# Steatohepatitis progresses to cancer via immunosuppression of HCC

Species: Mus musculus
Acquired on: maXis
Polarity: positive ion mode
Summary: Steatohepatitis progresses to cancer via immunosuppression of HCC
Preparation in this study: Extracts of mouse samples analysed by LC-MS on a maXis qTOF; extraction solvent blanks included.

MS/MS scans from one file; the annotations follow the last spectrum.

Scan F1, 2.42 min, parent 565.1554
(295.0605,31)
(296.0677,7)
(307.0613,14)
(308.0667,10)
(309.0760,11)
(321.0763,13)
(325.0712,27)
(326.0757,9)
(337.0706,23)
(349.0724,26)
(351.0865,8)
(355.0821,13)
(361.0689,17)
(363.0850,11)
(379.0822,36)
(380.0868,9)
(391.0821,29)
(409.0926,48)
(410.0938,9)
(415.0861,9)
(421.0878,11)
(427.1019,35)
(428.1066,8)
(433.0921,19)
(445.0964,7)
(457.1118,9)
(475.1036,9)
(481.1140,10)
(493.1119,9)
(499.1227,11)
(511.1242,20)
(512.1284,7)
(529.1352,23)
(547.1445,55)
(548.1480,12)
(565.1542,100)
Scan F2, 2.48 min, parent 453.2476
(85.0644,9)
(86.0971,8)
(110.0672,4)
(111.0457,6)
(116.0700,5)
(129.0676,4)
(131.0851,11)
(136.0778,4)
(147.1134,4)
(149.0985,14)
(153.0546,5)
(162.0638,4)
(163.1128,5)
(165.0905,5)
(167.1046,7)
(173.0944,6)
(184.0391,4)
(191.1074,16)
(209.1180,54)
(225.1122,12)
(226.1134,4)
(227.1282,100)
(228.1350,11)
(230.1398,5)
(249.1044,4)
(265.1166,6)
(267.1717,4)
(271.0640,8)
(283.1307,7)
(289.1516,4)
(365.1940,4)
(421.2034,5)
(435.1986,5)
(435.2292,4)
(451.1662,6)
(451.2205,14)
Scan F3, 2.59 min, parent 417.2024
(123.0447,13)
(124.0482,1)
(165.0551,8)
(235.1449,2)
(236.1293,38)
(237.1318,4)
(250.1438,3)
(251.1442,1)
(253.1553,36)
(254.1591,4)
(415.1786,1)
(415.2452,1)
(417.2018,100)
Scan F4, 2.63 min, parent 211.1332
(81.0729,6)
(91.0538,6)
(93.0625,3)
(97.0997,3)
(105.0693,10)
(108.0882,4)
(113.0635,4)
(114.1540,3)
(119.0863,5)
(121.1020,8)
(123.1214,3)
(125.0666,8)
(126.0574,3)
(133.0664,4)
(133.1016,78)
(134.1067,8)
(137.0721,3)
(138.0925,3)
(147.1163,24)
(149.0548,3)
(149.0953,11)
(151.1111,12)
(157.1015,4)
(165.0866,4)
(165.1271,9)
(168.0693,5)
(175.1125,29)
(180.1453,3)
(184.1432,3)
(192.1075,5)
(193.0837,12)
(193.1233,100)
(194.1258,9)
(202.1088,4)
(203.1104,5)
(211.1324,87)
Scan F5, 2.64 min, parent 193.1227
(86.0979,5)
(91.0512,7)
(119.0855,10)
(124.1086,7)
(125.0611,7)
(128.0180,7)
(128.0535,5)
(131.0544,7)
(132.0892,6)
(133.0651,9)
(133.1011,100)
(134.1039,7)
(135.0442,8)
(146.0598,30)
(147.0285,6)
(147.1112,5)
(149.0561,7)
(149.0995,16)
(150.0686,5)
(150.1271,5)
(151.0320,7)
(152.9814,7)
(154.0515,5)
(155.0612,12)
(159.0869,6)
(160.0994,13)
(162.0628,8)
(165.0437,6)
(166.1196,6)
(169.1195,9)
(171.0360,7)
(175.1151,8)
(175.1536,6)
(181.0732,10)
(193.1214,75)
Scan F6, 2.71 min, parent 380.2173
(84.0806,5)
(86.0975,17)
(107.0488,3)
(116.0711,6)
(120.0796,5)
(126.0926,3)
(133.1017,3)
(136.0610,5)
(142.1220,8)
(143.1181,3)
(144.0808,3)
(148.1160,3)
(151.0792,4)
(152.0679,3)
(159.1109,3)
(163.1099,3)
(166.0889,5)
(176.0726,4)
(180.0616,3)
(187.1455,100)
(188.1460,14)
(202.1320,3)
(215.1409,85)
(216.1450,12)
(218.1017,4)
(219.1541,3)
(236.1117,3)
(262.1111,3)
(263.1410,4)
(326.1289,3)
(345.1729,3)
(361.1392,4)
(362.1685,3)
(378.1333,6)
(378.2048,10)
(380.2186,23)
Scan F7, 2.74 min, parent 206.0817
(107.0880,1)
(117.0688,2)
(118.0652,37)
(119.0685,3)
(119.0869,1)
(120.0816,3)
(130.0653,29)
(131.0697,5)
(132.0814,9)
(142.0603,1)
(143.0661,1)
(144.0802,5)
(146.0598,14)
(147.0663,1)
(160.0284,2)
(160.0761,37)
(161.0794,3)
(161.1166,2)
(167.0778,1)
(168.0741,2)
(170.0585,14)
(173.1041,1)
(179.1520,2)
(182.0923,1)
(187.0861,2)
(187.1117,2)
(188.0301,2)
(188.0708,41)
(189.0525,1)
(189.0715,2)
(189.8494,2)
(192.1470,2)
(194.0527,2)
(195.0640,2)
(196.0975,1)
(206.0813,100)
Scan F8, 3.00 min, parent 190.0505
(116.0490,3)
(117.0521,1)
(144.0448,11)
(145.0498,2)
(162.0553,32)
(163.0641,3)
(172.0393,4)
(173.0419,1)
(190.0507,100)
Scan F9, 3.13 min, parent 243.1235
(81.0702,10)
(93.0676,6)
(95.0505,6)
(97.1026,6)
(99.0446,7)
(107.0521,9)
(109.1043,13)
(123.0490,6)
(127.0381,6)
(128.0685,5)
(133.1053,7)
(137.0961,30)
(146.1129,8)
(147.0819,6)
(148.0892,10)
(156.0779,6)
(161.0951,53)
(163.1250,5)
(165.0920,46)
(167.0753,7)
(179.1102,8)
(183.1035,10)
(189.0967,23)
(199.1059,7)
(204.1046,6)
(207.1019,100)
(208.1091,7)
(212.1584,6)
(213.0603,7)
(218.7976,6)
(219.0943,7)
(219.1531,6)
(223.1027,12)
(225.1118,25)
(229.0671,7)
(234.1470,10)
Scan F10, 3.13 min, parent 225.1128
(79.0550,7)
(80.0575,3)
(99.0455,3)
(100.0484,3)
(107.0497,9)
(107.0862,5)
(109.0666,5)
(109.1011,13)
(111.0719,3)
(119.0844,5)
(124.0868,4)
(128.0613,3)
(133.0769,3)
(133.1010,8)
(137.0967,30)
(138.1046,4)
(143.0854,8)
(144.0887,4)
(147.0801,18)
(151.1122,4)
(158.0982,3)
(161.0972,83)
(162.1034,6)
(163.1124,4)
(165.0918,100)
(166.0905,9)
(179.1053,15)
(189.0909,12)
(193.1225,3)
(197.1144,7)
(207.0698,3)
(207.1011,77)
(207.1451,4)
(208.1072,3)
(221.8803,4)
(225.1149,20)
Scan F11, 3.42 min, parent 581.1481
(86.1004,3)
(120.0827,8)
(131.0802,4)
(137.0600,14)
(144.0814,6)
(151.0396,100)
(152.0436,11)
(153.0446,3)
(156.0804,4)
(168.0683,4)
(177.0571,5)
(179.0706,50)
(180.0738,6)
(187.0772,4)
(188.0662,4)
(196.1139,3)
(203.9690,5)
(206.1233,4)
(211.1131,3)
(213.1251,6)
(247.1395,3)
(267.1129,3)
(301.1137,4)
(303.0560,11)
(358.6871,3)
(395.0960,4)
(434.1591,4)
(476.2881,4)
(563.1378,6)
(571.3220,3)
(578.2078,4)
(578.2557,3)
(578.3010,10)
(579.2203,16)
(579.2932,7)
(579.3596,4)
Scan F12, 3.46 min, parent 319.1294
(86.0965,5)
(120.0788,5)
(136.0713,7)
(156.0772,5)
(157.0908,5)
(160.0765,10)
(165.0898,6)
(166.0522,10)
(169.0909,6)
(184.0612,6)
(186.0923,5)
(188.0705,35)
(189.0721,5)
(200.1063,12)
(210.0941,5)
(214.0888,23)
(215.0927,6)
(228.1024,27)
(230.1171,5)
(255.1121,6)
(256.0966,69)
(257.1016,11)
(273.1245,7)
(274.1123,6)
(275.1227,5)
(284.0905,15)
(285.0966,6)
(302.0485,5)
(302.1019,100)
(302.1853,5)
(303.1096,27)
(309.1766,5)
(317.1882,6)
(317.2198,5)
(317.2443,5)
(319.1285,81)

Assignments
F1 (565.1554): [M+H]+ of C26H28O14: Isoschaftoside, O=c1cc(-c2ccc(O)cc2)oc2c(C3OC(CO)C(O)C(O)C3O)c(O)c(C3OCC(O)C(O)C3O)c(O)c12, or an isomer much like it. Likely class: Flavonoids.
Possible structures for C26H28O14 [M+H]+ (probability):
- Isoschaftoside, O=c1cc(-c2ccc(O)cc2)oc2c(C3OC(CO)C(O)C(O)C3O)c(O)c(C3OCC(O)C(O)C3O)c(O)c12 (0.31)
- Schaftoside, O=c1cc(-c2ccc(O)cc2)oc2c(C3OCC(O)C(O)C3O)c(O)c(C3OC(CO)C(O)C(O)C3O)c(O)c12 (0.27)
- Apigenin 6-C-glucoside 8-C-arabinoside, O=c1cc(-c2ccc(O)cc2)oc2c(C3OC(CO)C(O)C3O)c(O)c(C3OC(CO)C(O)C(O)C3O)c(O)c12 (0.04)
- O=c1c(C2OCC(O)C(O)C2O)c(-c2ccc(O)cc2)oc2cc(O)c(C3OC(CO)C(O)C(O)C3O)c(O)c12 (0.03)
- other (0.35)
Fragment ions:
- m/z 295.0605 C17H11O5+
- m/z 296.0677 C17H12O5+•
- m/z 307.0613 C18H11O5+
- m/z 308.0667 C18H12O5+•
- m/z 309.0760 C18H13O5+
- m/z 321.0763 C19H13O5+
- m/z 325.0712 C18H13O6+
- m/z 337.0706 C19H13O6+
- m/z 351.0865 C20H15O6+
- m/z 355.0821 C19H15O7+
- m/z 415.0861 C17H19O12+
- m/z 427.1019 C22H19O9+
- m/z 433.0921 C24H17O8+
- m/z 445.0964 C18H21O13+
- m/z 457.1118 C23H21O10+
- m/z 475.1036 C26H19O9+ loss of H10O5
- m/z 481.1140 C25H21O10+ loss of CH8O4
- m/z 493.1119 C26H21O10+ loss of H8O4
- m/z 499.1227 C25H23O11+ loss of CH6O3
- m/z 511.1242 C26H23O11+ loss of 3 H2O
- m/z 529.1352 C26H25O12+ loss of 2 H2O
- m/z 547.1445 C26H27O13+ loss of H2O
- m/z 565.1542 C26H29O14+ (precursor)
F2 (453.2476): The ion is C24H37O8+.
Fragment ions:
- m/z 85.0644 C5H9O+
- m/z 131.0851 C10H11+
- m/z 153.0546 C8H9O3+
- m/z 163.1128 C11H15O+
- m/z 165.0905 C10H13O2+
- m/z 191.1074 C12H15O2+
- m/z 209.1180 C12H17O3+
- m/z 225.1122 C12H17O4+
- m/z 227.1282 C12H19O4+
F3 (417.2024): C22H29N2O6+; most likely C22H28N2O6 as [M+H]+. No structure assigned.
Possible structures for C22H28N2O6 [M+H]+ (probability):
- O=C(CCc1ccc(O)c(O)c1)NCCCCNC(=O)CCc1ccc(O)c(O)c1 (in silico) (0.21)
- O=C(CCc1ccc(O)cc1O)NCCCCNC(=O)CCc1ccc(O)cc1O (0.04)
- other (0.75)
Fragment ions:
- m/z 123.0447 C7H7O2+
- m/z 165.0551 C9H9O3+
- m/z 235.1449 C13H19N2O2+
- m/z 236.1293 C13H18NO3+
- m/z 250.1438 C14H20NO3+
- m/z 253.1553 C13H21N2O3+
- m/z 417.2018 C22H29N2O6+ (precursor)
F4 (211.1332): Formula C12H18O3, ion [M+H]+. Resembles Jasmonic acid (CCC=CCC1C(=O)CCC1CC(=O)O) but not peak for peak; possibly an isomer. (Fatty Acyls).
Fragment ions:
- m/z 91.0538 C7H7+
- m/z 105.0693 C8H9+
- m/z 119.0863 C9H11+ loss of C3H8O3
- m/z 133.1016 C10H13+ loss of C2H6O3
- m/z 147.1163 C11H15+ loss of CH2O2 + H2O
- m/z 151.1111 C10H15O+ loss of C2H4O2
- m/z 157.1015 C12H13+ loss of 3 H2O
- m/z 165.1271 C11H17O+ loss of CH2O2
- m/z 175.1125 C12H15O+ loss of 2 H2O
- m/z 193.1233 C12H17O2+ loss of H2O
- m/z 211.1324 C12H19O3+ (precursor)
F5 (193.1227): C12H17O2+; most likely C12H16O2 as [M+H]+. No structure assigned.
Possible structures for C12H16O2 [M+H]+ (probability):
- Dimethylbenzylcarbinyl acetate, CC(=O)OC(C)(C)Cc1ccccc1 (0.25)
- CC(=O)OC1CC2CC1C1CC=CC21 (0.07)
- 8-tricyclo[5.2.1.02,6]dec-4-enyl acetate, CC(=O)OC1CC2CC1C1C=CCC21 (0.04)
- other (0.64)
Fragment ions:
- m/z 119.0855 C9H11+ loss of C3H6O2
- m/z 133.0651 C9H9O+ loss of C3H8O
- m/z 133.1011 C10H13+ loss of C2H4O2
- m/z 135.0442 C8H7O2+ loss of C4H10
- m/z 193.1214 C12H17O2+ (precursor)
F6 (380.2173): C19H30N3O5+; most likely C19H29N3O5 as [M+H]+. No structure assigned.
Fragment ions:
- m/z 84.0806 C5H10N+
- m/z 86.0975 C5H12N+
- m/z 116.0711 C5H10NO2+
- m/z 136.0610 C4H10NO4+
- m/z 142.1220 C8H16NO+
- m/z 187.1455 C9H19N2O2+
- m/z 215.1409 C10H19N2O3+
- m/z 263.1410 C14H19N2O3+
- m/z 380.2186 C19H30N3O5+ (precursor)
F7 (206.0817): Neutral formula C11H11NO3 ([M+H]+); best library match Indolelactic acid, SMILES c12ccccc1c(CC(O)C(=O)O)c[nH]2. Compound class: Organoheterocyclic compounds / Indoles and derivatives.
Fragment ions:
- m/z 118.0652 C8H8N+ (*c1c[nH]c2ccccc12)
- m/z 130.0653 C9H8N+ indolylmethyl (quinolinium)
- m/z 132.0814 C9H10N+ (*Cc1c[nH]c2ccccc12)
- m/z 144.0802 C10H10N+ loss of CH2O3
- m/z 146.0598 C9H8NO+ loss of C2H4O2
- m/z 160.0761 C10H10NO+ loss of CH2O2
- m/z 188.0708 C11H10NO2+ loss of H2O
- m/z 206.0813 C11H12NO3+ (precursor)
F8 (190.0505): The ion is C10H8NO3+. Likely class: Quinolines and derivatives.
Fragment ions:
- m/z 116.0490 C8H6N+ loss of C2H2O3
- m/z 144.0448 C9H6NO+ loss of CH2O2
- m/z 162.0553 C9H8NO2+ loss of CO
- m/z 172.0393 C10H6NO2+ loss of H2O
- m/z 190.0507 C10H8NO3+ (precursor)
F9 (243.1235): The ion is C12H19O5+.
Fragment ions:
- m/z 81.0702 C6H9+
- m/z 99.0446 C5H7O2+
- m/z 137.0961 C9H13O+
- m/z 148.0892 C10H12O+•
- m/z 165.0920 C10H13O2+ loss of C2H6O3
- m/z 207.1019 C12H15O3+ loss of 2 H2O
- m/z 225.1118 C12H17O4+ loss of H2O
F10 (225.1128): The ion is C12H17O4+. May be an in-source fragment of F9.
Fragment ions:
- m/z 79.0550 C6H7+
- m/z 107.0497 C7H7O+
- m/z 107.0862 C8H11+
- m/z 109.1011 C8H13+
- m/z 133.1010 C10H13+ loss of C2H4O4
- m/z 137.0967 C9H13O+ loss of C3H4O3
- m/z 143.0854 C11H11+ loss of CH6O4
- m/z 147.0801 C10H11O+ loss of C2H6O3
- m/z 151.1122 C10H15O+ loss of C2H2O3
- m/z 161.0972 C11H13O+ loss of CH2O2 + H2O
- m/z 163.1124 C11H15O+ loss of CH2O3
- m/z 165.0918 C10H13O2+ loss of C2H4O2
- m/z 189.0909 C12H13O2+ loss of 2 H2O
- m/z 207.1011 C12H15O3+ loss of H2O
- m/z 225.1149 C12H17O4+ (precursor)
F11 (581.1481): Level 4: C21H19F3N10O7 | [M+H]+.
Fragment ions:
- m/z 120.0827 C5H11FNO+
- m/z 137.0600 C8H9O2+
- m/z 563.1378 C21H18F3N10O6+ loss of H2O
F12 (319.1294): The ion is C16H19N2O5+.
Fragment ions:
- m/z 86.0965 C5H12N+
- m/z 160.0765 C10H10NO+
- m/z 166.0522 C11H6N2+•
- m/z 184.0612 C8H10NO4+
- m/z 186.0923 C12H12NO+
- m/z 188.0705 C11H10NO2+
- m/z 200.1063 C13H14NO+
- m/z 228.1024 C14H14NO2+ loss of C2H5NO3
- m/z 230.1171 C14H16NO2+ loss of C2H3NO3
- m/z 255.1121 C15H15N2O2+ loss of CH2O2 + H2O
- m/z 256.0966 C15H14NO3+ loss of CH5NO2
- m/z 273.1245 C15H17N2O3+ loss of CH2O2
- m/z 284.0905 C16H14NO4+ loss of H2O + NH3
- m/z 302.1019 C16H16NO5+ loss of NH3
- m/z 303.1096 C16H17NO5+•
- m/z 319.1285 C16H19N2O5+ (precursor)
